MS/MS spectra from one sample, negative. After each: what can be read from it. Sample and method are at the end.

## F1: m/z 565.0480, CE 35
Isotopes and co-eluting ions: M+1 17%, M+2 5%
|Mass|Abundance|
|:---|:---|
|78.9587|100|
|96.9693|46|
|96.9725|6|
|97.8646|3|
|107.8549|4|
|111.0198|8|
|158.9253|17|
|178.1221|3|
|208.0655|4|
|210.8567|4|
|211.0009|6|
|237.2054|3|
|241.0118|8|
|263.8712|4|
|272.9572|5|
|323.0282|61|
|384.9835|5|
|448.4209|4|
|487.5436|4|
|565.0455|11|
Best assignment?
Putatively Uridine diphosphate glucose (C15H24N2O17P2, [M-H]-): O=c1nc(O)ccn1C1OC(COP(=O)(O)OP(=O)(O)OC2OC(CO)C(O)C(O)C2O)C(O)C1O Isomers are not excluded. Compound class: Nucleosides, nucleotides, and analogues / Pyrimidine nucleotides. tR 352 s.
Peak formulas, by exact mass: 565.0455: C15H23N2O17P2- (precursor); 384.9835: C9H11N2O11P2- loss of C6H12O6; 323.0282: C9H12N2O9P-; 241.0118: C6H10O8P-; 211.0009: C5H8O7P-; 111.0198: C4H3N2O2-; 96.9693: H2O4P-; 78.9587: O3P-

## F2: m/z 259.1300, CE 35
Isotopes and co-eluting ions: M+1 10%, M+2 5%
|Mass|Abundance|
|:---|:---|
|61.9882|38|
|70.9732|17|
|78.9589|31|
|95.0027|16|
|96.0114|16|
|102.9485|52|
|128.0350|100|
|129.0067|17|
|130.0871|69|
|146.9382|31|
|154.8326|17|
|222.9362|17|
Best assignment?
The ion is C11H19N2O5-. Likely class: Carboxylic acids and derivatives. tR 352 s.
Peak formulas, by exact mass: 130.0871: C6H12NO2- loss of C5H7NO3; 129.0067: C4H3NO4-•; 128.0350: C5H6NO3- loss of C6H13NO2

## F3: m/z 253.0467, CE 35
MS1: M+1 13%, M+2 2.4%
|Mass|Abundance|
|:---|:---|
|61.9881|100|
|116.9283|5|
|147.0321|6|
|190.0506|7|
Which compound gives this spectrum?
The ion is C10H9N2O6-. tR 354 s.

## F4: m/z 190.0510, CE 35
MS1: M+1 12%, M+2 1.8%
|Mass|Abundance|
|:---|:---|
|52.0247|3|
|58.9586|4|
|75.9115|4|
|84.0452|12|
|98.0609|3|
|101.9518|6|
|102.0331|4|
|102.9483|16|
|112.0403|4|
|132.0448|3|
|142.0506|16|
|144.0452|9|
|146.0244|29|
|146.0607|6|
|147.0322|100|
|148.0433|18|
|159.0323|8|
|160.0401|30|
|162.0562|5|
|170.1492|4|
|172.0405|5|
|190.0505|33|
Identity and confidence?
The ion is C10H8NO3-. tR 355 s.
Peak formulas, by exact mass: 190.0505: C10H8NO3- (precursor); 172.0405: C10H6NO2- loss of H2O; 162.0562: C9H8NO2- loss of CO; 160.0401: C9H6NO2- loss of CH2O; 147.0322: C8H5NO2-•; 146.0607: C9H8NO- loss of CO2; 144.0452: C9H6NO- loss of CH2O2

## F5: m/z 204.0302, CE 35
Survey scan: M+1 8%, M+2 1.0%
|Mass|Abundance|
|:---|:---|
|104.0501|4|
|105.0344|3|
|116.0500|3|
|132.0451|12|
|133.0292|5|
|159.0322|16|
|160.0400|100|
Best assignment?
Ion C10H6NO4-, likely [M-H]- of C10H7NO4; structure open. tR 355 s.
Peak formulas, by exact mass: 160.0400: C9H6NO2- loss of CO2; 159.0322: C9H5NO2-•; 133.0292: C8H5O2- loss of C2HNO2; 132.0451: C8H6NO- loss of C2O3

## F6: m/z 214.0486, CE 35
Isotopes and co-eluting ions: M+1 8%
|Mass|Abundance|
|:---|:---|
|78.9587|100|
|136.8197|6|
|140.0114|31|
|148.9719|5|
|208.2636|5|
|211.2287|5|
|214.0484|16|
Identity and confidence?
The ion is C5H13NO6P-. tR 356 s.
Peak formulas, by exact mass: 214.0484: C5H13NO6P- (precursor); 140.0114: C2H7NO4P- loss of C3H6O2; 78.9587: O3P- loss of C5H13NO3

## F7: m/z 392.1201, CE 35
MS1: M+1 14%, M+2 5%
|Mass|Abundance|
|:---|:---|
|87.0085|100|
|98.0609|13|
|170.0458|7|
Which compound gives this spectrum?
Ion C15H22NO11-, likely [M-H]- of C15H23NO11; structure open. Likely class: Organooxygen compounds. tR 357 s.
Peak formulas, by exact mass: 170.0458: C7H8NO4-; 98.0609: C5H8NO-; 87.0085: C3H3O3-
Candidates for C15H23NO11 [M-H]-, with the chance of each: 18% CC(=O)NC1C(O)CC(O)(C(=O)O)OC1C(O)C(COC(C)=O)OC(C)=O; 12% CC(=O)NC1C(O)CC(O)(C(=O)O)OC1C(OC(C)=O)C(O)COC(C)=O; 3% CC(=O)NC(C(O)CC(=O)C(=O)O)C(O)C(OC(C)=O)C(O)COC(C)=O; 67% none of these

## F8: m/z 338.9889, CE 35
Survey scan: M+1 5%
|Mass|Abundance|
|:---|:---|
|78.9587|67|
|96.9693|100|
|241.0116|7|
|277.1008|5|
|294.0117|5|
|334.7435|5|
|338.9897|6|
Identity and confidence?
Ion C6H13O12P2-, likely [M-H]- of C6H14O12P2; structure open. Likely class: Organooxygen compounds. tR 358 s.
Peak formulas, by exact mass: 338.9897: C6H13O12P2- (precursor); 241.0116: C6H10O8P- loss of H3PO4; 96.9693: H2O4P-; 78.9587: O3P-
Candidates for C6H14O12P2 [M-H]-, with the chance of each: 30% Fosfructose, O=P(O)(O)OCC1OC(O)(COP(=O)(O)O)C(O)C1O; 14% 1,6-di-O-phosphono-fructose, O=C(COP(=O)(O)O)C(O)C(O)C(O)COP(=O)(O)O; 13% Fructose 2,6-bisphosphate, O=P(O)(O)OCC1OC(CO)(OP(=O)(O)O)C(O)C1O; 43% none of these

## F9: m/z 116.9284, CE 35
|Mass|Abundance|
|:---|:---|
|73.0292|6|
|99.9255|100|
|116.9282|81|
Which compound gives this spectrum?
Not annotated. tR 358 s.

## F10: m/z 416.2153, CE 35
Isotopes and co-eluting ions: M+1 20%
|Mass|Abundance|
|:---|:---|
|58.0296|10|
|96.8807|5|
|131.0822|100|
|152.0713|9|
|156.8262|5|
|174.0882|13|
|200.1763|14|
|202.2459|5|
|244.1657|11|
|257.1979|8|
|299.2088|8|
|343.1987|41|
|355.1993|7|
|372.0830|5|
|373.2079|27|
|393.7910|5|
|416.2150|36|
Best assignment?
Ion C17H30N5O7-, likely [M-H]- of C17H31N5O7; structure open. Likely class: Polypeptides. tR 359 s.
Peak formulas, by exact mass: 416.2150: C17H30N5O7- (precursor); 373.2079: C16H29N4O6- loss of HNCO; 343.1987: C15H27N4O5- loss of C2H3NO2; 299.2088: C14H27N4O3- loss of C3H3NO4; 257.1979: C12H25N4O2- loss of C5H5NO5; 244.1657: C11H22N3O3- loss of C6H8N2O4; 200.1763: C10H22N3O-; 174.0882: C6H12N3O3-; 152.0713: C8H10NO2-; 131.0822: C5H11N2O2-; 58.0296: C2H4NO-

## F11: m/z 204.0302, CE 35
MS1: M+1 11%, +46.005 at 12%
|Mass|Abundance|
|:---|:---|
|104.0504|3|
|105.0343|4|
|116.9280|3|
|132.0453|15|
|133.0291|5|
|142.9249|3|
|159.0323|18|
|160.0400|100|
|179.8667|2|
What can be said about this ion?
Ion C10H6NO4-, likely [M-H]- of C10H7NO4; structure open. tR 360 s.
Peak formulas, by exact mass: 160.0400: C9H6NO2- loss of CO2; 159.0323: C9H5NO2-•; 133.0291: C8H5O2- loss of C2HNO2; 132.0453: C8H6NO- loss of C2O3

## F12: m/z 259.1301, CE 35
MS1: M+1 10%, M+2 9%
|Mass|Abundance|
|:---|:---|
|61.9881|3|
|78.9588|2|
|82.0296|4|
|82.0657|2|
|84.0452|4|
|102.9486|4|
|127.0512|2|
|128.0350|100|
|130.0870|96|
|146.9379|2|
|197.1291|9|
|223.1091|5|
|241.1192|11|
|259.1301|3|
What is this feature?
The ion is C11H19N2O5-. Likely class: Carboxylic acids and derivatives. tR 362 s.
Peak formulas, by exact mass: 259.1301: C11H19N2O5- (precursor); 241.1192: C11H17N2O4- loss of H2O; 223.1091: C11H15N2O3- loss of 2 H2O; 197.1291: C10H17N2O2- loss of CH2O3; 130.0870: C6H12NO2- loss of C5H7NO3; 128.0350: C5H6NO3- loss of C6H13NO2; 82.0296: C4H4NO- loss of C7H15NO4

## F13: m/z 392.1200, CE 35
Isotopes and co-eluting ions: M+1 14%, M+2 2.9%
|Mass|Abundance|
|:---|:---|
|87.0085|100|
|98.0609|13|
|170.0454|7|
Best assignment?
Ion C15H22NO11-, likely [M-H]- of C15H23NO11; structure open. Likely class: Organooxygen compounds. tR 362 s.
Peak formulas, by exact mass: 170.0454: C7H8NO4-; 98.0609: C5H8NO-; 87.0085: C3H3O3-
Candidates for C15H23NO11 [M-H]-, with the chance of each: 18% CC(=O)NC1C(O)CC(O)(C(=O)O)OC1C(O)C(COC(C)=O)OC(C)=O; 12% CC(=O)NC1C(O)CC(O)(C(=O)O)OC1C(OC(C)=O)C(O)COC(C)=O; 3% CC(=O)NC(C(O)CC(=O)C(=O)O)C(O)C(OC(C)=O)C(O)COC(C)=O; 67% none of these

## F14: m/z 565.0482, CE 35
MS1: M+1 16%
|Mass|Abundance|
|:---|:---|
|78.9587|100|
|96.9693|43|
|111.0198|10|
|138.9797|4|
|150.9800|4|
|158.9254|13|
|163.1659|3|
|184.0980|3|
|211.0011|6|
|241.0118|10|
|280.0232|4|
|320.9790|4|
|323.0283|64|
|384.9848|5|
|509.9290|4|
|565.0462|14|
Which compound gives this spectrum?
Putatively Uridine diphosphate glucose (C15H24N2O17P2, [M-H]-): C(OP(=O)(O)OP(=O)(O)OC1OC(CO)C(O)C(O)C1O)C1OC(n2ccc(O)nc2=O)C(O)C1O Regioisomers cannot be ruled out by MS2. Class: Nucleosides, nucleotides, and analogues / Pyrimidine nucleotides. tR 363 s.
Peak formulas, by exact mass: 565.0462: C15H23N2O17P2- (precursor); 323.0283: C9H12N2O9P-; 241.0118: C6H10O8P-; 211.0011: C5H8O7P-; 150.9800: C3H4O5P-; 138.9797: C2H4O5P-; 111.0198: C4H3N2O2-; 96.9693: H2O4P-; 78.9587: O3P-

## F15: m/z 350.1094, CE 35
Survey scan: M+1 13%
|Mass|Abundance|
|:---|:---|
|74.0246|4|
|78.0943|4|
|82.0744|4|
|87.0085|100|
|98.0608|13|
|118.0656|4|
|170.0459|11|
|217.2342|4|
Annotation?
Ion C13H20NO10-, likely [M-H]- of C13H21NO10; structure open. Likely class: Organooxygen compounds. tR 363 s.
Peak formulas, by exact mass: 170.0459: C7H8NO4- loss of C6H12O6; 98.0608: C5H8NO-; 87.0085: C3H3O3-; 74.0246: C2H4NO2-
Candidates for C13H21NO10 [M-H]-, with the chance of each: 47% N-Acetyl-9-O-acetylneuraminic acid, CC(=O)NC1C(O)CC(O)(C(=O)O)OC1C(O)C(O)COC(C)=O; 10% 7-O-Acetyl-N-acetylneuraminic acid, CC(=O)NC1C(O)CC(O)(C(=O)O)OC1C(OC(C)=O)C(O)CO; 5% CC(=O)NC(C(O)CC(=O)C(=O)O)C(O)C(O)C(O)COC(C)=O; 4% CC(=O)NC1C(O)CC(O)(C(=O)O)OC1C(O)C(CO)OC(C)=O; 3% CC(=O)NC1C(OC(C)=O)CC(O)(C(=O)O)OC1C(O)C(O)CO; 31% none of these

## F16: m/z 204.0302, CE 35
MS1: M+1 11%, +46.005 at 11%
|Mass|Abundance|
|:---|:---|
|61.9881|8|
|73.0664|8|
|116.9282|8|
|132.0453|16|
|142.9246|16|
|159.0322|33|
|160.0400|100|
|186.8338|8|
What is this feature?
Ion C10H6NO4-, likely [M-H]- of C10H7NO4; structure open. tR 366 s.
Peak formulas, by exact mass: 160.0400: C9H6NO2- loss of CO2; 159.0322: C9H5NO2-•; 132.0453: C8H6NO- loss of C2O3

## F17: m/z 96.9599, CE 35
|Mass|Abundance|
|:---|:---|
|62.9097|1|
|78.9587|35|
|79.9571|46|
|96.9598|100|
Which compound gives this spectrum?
The ion is HO4S-. Possibly formed in the source. tR 367 s.

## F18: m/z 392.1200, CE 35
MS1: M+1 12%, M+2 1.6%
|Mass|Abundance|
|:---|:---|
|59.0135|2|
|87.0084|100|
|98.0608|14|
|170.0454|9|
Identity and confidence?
Ion C15H22NO11-, likely [M-H]- of C15H23NO11; structure open. Likely class: Organooxygen compounds. tR 368 s.
Peak formulas, by exact mass: 170.0454: C7H8NO4-; 98.0608: C5H8NO-; 87.0084: C3H3O3-
Candidates for C15H23NO11 [M-H]-, with the chance of each: 18% CC(=O)NC1C(O)CC(O)(C(=O)O)OC1C(O)C(COC(C)=O)OC(C)=O; 12% CC(=O)NC1C(O)CC(O)(C(=O)O)OC1C(OC(C)=O)C(O)COC(C)=O; 3% CC(=O)NC(C(O)CC(=O)C(=O)O)C(O)C(OC(C)=O)C(O)COC(C)=O; 67% none of these

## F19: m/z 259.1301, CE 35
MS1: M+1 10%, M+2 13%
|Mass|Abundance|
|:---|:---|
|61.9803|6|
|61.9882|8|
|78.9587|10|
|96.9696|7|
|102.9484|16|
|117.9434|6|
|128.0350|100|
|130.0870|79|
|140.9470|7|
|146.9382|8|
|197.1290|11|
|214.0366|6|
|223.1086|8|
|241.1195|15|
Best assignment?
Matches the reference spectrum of gamma-Glutamylleucine. Formula C11H20N2O5, ion [M-H]-, structure CC(C)CC(N=C(O)CCC(N)C(=O)O)C(=O)O. Stereochemistry is not determined. (Carboxylic acids and derivatives). tR 368 s.
Peak formulas, by exact mass: 241.1195: C11H17N2O4- loss of H2O; 223.1086: C11H15N2O3- loss of 2 H2O; 197.1290: C10H17N2O2- loss of CH2O3; 130.0870: C6H12NO2- loss of C5H7NO3; 128.0350: C5H6NO3- loss of C6H13NO2

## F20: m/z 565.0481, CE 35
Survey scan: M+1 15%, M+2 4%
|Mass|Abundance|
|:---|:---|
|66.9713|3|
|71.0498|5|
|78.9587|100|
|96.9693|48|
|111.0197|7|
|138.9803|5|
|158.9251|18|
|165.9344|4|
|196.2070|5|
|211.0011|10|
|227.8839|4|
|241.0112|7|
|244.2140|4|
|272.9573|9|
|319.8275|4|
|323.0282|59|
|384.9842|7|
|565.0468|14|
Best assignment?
Putatively Uridine diphosphate glucose (C15H24N2O17P2, [M-H]-): O=c1nc(O)ccn1C1OC(COP(=O)(O)OP(=O)(O)OC2OC(CO)C(O)C(O)C2O)C(O)C1O No standard was run, so an isomer is possible. Belongs to Nucleosides, nucleotides, and analogues / Pyrimidine nucleotides. tR 368 s.
Peak formulas, by exact mass: 565.0468: C15H23N2O17P2- (precursor); 384.9842: C9H11N2O11P2- loss of C6H12O6; 323.0282: C9H12N2O9P-; 241.0112: C6H10O8P-; 211.0011: C5H8O7P-; 111.0197: C4H3N2O2-; 96.9693: H2O4P-; 78.9587: O3P-

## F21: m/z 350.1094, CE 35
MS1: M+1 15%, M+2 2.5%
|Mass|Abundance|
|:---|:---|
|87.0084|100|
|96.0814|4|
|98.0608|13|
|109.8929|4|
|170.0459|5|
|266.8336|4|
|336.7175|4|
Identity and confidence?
Ion C13H20NO10-, likely [M-H]- of C13H21NO10; structure open. Likely class: Organooxygen compounds. tR 368 s.
Peak formulas, by exact mass: 170.0459: C7H8NO4- loss of C6H12O6; 98.0608: C5H8NO-; 96.0814: C6H10N-; 87.0084: C3H3O3-
Candidates for C13H21NO10 [M-H]-, with the chance of each: 47% N-Acetyl-9-O-acetylneuraminic acid, CC(=O)NC1C(O)CC(O)(C(=O)O)OC1C(O)C(O)COC(C)=O; 10% 7-O-Acetyl-N-acetylneuraminic acid, CC(=O)NC1C(O)CC(O)(C(=O)O)OC1C(OC(C)=O)C(O)CO; 5% CC(=O)NC(C(O)CC(=O)C(=O)O)C(O)C(O)C(O)COC(C)=O; 4% CC(=O)NC1C(O)CC(O)(C(=O)O)OC1C(O)C(CO)OC(C)=O; 3% CC(=O)NC1C(OC(C)=O)CC(O)(C(=O)O)OC1C(O)C(O)CO; 31% none of these

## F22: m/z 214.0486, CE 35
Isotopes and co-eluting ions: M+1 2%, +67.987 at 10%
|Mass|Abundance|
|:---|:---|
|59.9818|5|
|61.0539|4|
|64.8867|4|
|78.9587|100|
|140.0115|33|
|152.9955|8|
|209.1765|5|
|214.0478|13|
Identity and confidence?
The ion is C5H13NO6P-. Likely class: Glycerophospholipids. tR 368 s.
Peak formulas, by exact mass: 214.0478: C5H13NO6P- (precursor); 152.9955: C3H6O5P- loss of C2H7NO; 140.0115: C2H7NO4P- loss of C3H6O2; 78.9587: O3P- loss of C5H13NO3

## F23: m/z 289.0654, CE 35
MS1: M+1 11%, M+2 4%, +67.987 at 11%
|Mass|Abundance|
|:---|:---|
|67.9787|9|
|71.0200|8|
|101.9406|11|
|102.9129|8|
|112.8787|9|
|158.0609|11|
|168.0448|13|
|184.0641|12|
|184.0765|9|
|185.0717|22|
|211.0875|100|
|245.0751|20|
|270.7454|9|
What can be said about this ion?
The ion is C14H13N2O3S-. tR 369 s.
Peak formulas, by exact mass: 245.0751: C13H13N2OS- loss of CO2; 211.0875: C13H11N2O- loss of CH2O2S; 185.0717: C11H9N2O- loss of C3H4O2S; 184.0765: C12H10NO- loss of C2H3NO2S; 184.0641: C11H8N2O-•; 168.0448: C11H6NO- loss of C3H7NO2S; 158.0609: C10H8NO- loss of C4H5NO2S

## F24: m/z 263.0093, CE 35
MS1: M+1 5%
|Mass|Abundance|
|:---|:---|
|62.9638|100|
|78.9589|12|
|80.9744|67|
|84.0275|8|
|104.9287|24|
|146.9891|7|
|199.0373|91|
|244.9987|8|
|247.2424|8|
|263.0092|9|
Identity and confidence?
Ion formula probably C5H13O8P2-. tR 370 s.
Peak formulas, by exact mass: 263.0092: C5H13O8P2- (precursor); 244.9987: C5H11O7P2- loss of H2O; 80.9744: H2O3P- loss of C5H11O5P; 78.9589: O3P- loss of C5H13O5P

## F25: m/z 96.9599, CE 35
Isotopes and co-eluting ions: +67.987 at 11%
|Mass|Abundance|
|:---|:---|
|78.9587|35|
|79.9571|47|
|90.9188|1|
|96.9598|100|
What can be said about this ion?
The ion is HO4S-. Possibly formed in the source. tR 373 s.

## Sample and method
Organism or sample type: Homo sapiens
Mass spectrometer: Thermo Fusion Tribrid Orbitrap
Treatment: none (non-IBD control)
Material: colon biopsy
Clinical group: non-IBD control
Sample metadata: sample source: Biopsy; factor: Control
Data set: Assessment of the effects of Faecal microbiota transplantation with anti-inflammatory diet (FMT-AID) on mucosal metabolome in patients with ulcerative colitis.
